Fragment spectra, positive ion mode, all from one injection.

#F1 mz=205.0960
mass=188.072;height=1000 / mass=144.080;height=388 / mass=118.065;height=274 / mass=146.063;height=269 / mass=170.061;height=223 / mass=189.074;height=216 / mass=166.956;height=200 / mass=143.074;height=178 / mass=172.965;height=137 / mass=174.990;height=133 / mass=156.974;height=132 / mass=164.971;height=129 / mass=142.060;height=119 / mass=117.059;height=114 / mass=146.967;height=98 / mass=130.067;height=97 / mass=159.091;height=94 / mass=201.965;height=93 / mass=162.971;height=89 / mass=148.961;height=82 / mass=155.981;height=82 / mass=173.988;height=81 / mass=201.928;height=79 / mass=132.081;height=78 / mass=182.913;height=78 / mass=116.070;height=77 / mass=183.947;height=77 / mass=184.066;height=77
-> Ion formula C11H13N2O2+; adduct and structure open. Class: Indoles and derivatives. Estimated probability 0.99. RT 103 s.
Peaks:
- 116.070: C5H10NO2+
- 118.065: C8H8N+
- 132.081: C9H10N+
- 144.080: C10H10N+
- 159.091: C10H11N2+
- 170.061: C11H8NO+
- 188.072: C11H10NO2+
Chance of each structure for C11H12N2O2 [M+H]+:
- Tryptophan, NC(Cc1c[nH]c2ccccc12)C(=O)O: 0.26
- 2-amino-3-indolizin-1-ylpropanoic acid, NC(Cc1ccn2ccccc12)C(=O)O: 0.03
- other: 0.71

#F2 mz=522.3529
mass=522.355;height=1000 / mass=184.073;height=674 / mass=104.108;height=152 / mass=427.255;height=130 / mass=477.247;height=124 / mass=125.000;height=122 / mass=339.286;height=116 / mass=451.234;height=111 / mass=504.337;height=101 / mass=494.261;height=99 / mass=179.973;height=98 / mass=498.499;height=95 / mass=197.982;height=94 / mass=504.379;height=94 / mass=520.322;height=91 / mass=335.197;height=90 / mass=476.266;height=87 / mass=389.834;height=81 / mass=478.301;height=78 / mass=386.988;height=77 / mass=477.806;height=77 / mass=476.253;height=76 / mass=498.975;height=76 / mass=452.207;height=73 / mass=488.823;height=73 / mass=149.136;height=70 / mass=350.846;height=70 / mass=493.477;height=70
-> Level 3: LPC 18:1 | C26H52NO7P | [M+H]+. RT 419 s.
Peaks:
- 104.108: C5H14NO+
- 125.000: C2H6O4P+
- 184.073: C5H15NO4P+
- 197.982: C3H5NO7P+
- 335.197: C16H32O5P+
- 522.355: C26H53NO7P+ (precursor)

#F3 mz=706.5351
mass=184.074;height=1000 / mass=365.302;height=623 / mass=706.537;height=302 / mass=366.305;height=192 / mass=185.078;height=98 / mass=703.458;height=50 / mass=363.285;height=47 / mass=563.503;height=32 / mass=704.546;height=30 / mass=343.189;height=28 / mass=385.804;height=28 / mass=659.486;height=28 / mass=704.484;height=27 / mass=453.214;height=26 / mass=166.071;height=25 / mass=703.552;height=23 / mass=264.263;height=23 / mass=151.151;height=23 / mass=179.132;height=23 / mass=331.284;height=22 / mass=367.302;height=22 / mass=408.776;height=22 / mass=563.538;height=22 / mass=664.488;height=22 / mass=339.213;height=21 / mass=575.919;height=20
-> [M+H]+ of PC 30:0, C38H76NO8P (rule-based lipid annotation). RT 592 s.
Peaks:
- 365.302: C23H41O3+
- 706.537: C38H77NO8P+ (precursor)

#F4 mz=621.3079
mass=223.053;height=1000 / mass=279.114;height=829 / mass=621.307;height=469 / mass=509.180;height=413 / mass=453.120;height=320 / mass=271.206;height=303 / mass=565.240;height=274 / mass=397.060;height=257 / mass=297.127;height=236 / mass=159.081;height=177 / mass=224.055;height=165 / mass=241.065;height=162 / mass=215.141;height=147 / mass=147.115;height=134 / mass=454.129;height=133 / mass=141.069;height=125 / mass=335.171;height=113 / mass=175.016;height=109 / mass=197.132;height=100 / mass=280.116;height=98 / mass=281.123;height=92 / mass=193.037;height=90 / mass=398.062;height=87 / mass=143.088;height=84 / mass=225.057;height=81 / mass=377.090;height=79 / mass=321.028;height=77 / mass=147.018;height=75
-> Ion C33H51O7P2+, likely [M+H]+ of C33H50O7P2; structure open. Class: Benzene and substituted derivatives. Estimated probability 0.90. RT 662 s.
Peaks:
- 159.081: C11H11O+
- 175.016: C6H8O4P+
- 193.037: C3H15O5P2+
- 215.141: C15H19O+
- 271.206: C19H27O+
- 377.090: C15H23O7P2+
- 397.060: C17H19O7P2+
- 453.120: C21H27O7P2+
- 621.307: C33H51O7P2+ (precursor)
Chance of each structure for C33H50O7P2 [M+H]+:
- CC(C)(C)c1ccc(OP2OCC3(CO2)COP(=O)(Oc2ccc(C(C)(C)C)cc2C(C)(C)C)OC3)c(C(C)(C)C)c1: 0.30
- CC(C)(C)c1ccc(OP2(=O)OCC3(CO2)COP(=O)(c2ccc(C(C)(C)C)cc2C(C)(C)C)OC3)c(C(C)(C)C)c1 (in silico): 0.04
- other: 0.66

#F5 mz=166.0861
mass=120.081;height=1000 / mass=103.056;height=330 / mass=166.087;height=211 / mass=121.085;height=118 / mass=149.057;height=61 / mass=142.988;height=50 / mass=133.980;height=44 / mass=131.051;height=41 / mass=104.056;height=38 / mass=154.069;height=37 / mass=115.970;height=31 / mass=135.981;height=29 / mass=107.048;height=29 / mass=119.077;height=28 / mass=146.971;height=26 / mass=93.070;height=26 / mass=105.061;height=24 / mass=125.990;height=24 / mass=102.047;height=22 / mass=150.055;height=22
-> Best structure, with high confidence: Phenylalanine, NC(Cc1ccccc1)C(=O)O (C9H11NO2, [M+H]+). Estimated probability 0.91. RT 30 s.
Peaks:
- 103.056: C8H7+
- 120.081: C8H10N+ phenylalanine immonium
- 131.051: C9H7O+
- 166.087: C9H12NO2+ (precursor)
Chance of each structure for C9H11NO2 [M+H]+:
- Phenylalanine, NC(Cc1ccccc1)C(=O)O: 0.91
- other: 0.09

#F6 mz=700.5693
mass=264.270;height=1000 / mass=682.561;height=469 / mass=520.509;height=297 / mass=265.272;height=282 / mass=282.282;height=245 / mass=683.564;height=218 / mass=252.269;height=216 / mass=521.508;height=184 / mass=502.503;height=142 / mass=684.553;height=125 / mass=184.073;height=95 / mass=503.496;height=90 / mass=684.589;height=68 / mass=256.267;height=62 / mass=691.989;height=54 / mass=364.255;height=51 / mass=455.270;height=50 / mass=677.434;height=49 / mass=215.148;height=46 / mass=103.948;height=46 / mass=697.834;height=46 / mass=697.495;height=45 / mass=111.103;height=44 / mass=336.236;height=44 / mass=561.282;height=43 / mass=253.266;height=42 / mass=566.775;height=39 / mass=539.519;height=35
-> Fragments are those of a hexosylceramide. Mass fits HexCer 18:1;O2/16:0, C40H77NO8, as [M+H]+. RT 722 s.
Peaks:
- 252.269: C17H34N+
- 264.270: C18H34N+
- 282.282: C18H36NO+
- 502.503: C34H64NO+
- 520.509: C34H66NO2+
- 521.508: C38H65+
- 682.561: C40H76NO7+

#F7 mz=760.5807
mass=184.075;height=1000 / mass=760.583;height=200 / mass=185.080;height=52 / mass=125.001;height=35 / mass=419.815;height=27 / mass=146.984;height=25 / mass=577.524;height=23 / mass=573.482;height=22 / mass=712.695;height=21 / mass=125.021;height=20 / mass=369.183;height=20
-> Ion C42H83NO8P+, likely [M+H]+ of C42H82NO8P; structure open. Class: Glycerophospholipids. Estimated probability 0.96. RT 554 s.

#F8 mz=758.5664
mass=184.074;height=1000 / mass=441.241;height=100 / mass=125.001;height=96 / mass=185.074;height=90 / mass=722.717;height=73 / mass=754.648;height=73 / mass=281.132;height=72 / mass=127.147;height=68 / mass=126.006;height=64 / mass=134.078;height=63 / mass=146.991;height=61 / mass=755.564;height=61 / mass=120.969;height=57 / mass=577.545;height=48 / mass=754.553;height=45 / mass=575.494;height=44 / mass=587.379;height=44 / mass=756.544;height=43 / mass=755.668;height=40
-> Level 3: PC 34:2 | C42H80NO8P | [M+H]+. RT 692 s.
Peaks:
- 120.969: C2H2O4P+
- 125.001: C2H6O4P+
- 127.147: C9H19+

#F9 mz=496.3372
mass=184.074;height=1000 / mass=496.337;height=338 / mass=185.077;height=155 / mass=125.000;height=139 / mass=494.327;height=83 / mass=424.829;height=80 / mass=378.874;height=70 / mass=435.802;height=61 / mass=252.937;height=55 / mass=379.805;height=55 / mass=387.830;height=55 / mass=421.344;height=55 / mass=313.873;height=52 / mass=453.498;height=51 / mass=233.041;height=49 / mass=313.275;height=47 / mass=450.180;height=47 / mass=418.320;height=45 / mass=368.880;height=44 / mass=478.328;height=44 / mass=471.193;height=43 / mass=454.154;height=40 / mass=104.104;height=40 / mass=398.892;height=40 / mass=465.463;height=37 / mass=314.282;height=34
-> Ion formula C24H51NO7P+; adduct and structure open. Estimated probability 0.94. RT 378 s.
Peaks:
- 125.000: C2H6O4P+
- 313.275: C19H37O3+
- 421.344: C23H50O4P+
- 478.328: C24H49NO6P+
- 496.337: C24H51NO7P+ (precursor)

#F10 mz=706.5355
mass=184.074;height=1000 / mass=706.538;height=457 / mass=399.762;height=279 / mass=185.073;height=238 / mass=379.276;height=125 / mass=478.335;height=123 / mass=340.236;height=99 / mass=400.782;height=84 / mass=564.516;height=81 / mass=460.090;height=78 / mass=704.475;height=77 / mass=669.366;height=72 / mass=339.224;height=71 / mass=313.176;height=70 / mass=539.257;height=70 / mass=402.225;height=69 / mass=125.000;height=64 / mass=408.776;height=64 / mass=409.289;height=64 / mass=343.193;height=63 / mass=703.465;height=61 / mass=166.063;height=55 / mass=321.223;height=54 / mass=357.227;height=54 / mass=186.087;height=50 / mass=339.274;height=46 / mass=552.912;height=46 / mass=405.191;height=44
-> PC 30:0, C38H76NO8P, [M+H]+; phosphatidylcholine by its class-specific fragments. RT 557 s.
Peaks:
- 125.000: C2H6O4P+
- 166.063: C5H13NO3P+
- 184.074: C5H15NO4P+
- 186.087: C5H17NO4P+
- 402.225: C16H37NO8P+
- 564.516: C32H71NO4P+
- 706.538: C38H77NO8P+ (precursor)

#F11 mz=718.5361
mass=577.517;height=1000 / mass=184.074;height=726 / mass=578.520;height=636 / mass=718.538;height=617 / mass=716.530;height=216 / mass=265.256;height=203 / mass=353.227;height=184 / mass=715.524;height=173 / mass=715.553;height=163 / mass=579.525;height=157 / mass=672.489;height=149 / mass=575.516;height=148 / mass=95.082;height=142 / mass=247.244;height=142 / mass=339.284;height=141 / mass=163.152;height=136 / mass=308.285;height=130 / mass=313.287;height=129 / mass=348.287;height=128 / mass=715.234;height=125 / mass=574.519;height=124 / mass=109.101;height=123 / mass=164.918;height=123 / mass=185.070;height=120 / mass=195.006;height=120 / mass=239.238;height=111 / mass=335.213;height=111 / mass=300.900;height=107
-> Ion formula C39H77NO8P+; adduct and structure open. Class: Glycerophospholipids. Estimated probability 0.97. RT 695 s.
Peaks:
- 109.101: C8H13+
- 195.006: C5H8O6P+
- 239.238: C16H31O+
- 247.244: C18H31+
- 265.256: C18H33O+
- 313.287: C23H37+
- 575.516: C34H72O4P+
- 577.517: C37H69O4+
- 718.538: C39H77NO8P+ (precursor)

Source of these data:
Mass spectrometer: maXis
Time: baseline (visit 1)
Clinical group: chronic periodontitis
Method: C18 reversed-phase UPLC, maXis Q-TOF, positive ESI
Dataset: Periodontitis
